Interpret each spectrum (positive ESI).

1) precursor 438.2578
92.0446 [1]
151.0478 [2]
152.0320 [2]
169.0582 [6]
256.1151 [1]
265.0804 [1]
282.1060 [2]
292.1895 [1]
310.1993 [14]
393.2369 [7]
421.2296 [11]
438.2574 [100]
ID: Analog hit: 3-hydroxylauroyl glutamine | CCCCCCCCCC(O)CC(=O)NC(CCC(N)=O)C(=O)O | [M+Na]+ | delta +71.0371 | +C3H5NO. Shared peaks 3, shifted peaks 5. That gives C20H37N3O6 ([M+Na]+). The link is tentative. RT = 388 s

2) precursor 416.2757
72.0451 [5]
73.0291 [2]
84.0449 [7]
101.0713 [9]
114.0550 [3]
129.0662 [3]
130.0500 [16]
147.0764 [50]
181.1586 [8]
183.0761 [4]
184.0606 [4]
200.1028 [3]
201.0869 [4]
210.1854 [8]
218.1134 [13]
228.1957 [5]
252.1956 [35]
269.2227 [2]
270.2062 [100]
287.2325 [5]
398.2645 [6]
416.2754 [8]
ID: Ion C20H38N3O6+, likely [M+H]+ of C20H37N3O6; structure open. Class: Carboxylic acids and derivatives. RT = 388 s.
Structure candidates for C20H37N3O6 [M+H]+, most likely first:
17% CCCCCCCCCC(O)CC(=O)NCCC(=O)NC(CCC(N)=O)C(=O)O (in silico)
83% something else

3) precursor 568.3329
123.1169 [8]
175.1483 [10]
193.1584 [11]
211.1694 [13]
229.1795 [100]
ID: Peaks explained: 229.1795 C13H25O3+, 211.1694 C13H23O2+, 193.1584 C13H21O+, 175.1483 C13H19+. Ion formula C26H50NO12+; adduct and structure open. RT = 262 s

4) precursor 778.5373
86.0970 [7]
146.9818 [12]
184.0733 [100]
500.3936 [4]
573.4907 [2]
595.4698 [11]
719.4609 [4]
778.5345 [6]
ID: Ion formula C42H78NNaO8P+; adduct and structure open. Class: Glycerophospholipids. RT = 504 s

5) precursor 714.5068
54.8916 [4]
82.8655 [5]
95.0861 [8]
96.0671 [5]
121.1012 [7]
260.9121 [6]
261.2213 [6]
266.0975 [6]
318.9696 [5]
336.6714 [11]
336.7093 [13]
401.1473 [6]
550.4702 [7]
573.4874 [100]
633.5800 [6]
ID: Fragments are those of a phosphatidylethanolamine. Mass fits PE 34:3, C39H72NO8P, as [M+H]+. RT = 512 s

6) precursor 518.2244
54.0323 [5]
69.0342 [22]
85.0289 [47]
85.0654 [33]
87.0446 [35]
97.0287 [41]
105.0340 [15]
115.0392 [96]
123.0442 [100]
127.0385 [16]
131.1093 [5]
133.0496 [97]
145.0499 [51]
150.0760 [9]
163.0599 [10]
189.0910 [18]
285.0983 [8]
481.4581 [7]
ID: Ion C23H36NO12+, likely [M+NH4]+ of C23H32O12; structure open. RT = 306 s

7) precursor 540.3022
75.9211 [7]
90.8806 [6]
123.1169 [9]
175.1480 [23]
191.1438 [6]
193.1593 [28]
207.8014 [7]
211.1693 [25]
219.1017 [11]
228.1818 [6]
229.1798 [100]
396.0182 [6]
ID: Ion C24H46NO12+, likely [M+NH4]+ of C24H42O12; structure open. RT = 262 s

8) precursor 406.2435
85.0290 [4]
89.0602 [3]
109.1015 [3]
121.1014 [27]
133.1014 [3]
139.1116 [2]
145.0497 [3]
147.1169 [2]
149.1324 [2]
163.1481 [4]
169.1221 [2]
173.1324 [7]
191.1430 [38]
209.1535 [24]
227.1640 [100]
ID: Ion C19H36NO8+, likely [M+NH4]+ of C19H32O8; structure open. RT = 264 s

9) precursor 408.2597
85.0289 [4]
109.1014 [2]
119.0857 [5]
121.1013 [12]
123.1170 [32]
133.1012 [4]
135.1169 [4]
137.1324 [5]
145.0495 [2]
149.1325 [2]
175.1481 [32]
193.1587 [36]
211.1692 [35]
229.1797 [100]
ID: Fragment formulas: 229.1797 C13H25O3+, 211.1692 C13H23O2+, 193.1587 C13H21O+, 175.1481 C13H19+, 123.1170 C9H15+, 121.1013 C9H13+. Ion C19H38NO8+, likely [M+NH4]+ of C19H34O8; structure open. RT = 266 s

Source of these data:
Sample origin: Adansonia grandidieri
Acquired on: Orbitrap Fusion
Study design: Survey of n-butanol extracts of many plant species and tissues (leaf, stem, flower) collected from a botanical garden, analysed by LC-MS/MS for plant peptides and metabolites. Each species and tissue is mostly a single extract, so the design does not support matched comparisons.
Setting: botanical garden, adult live plants
Material: leaf
Study: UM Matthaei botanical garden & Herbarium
Tags: Plant peptides
MassIVE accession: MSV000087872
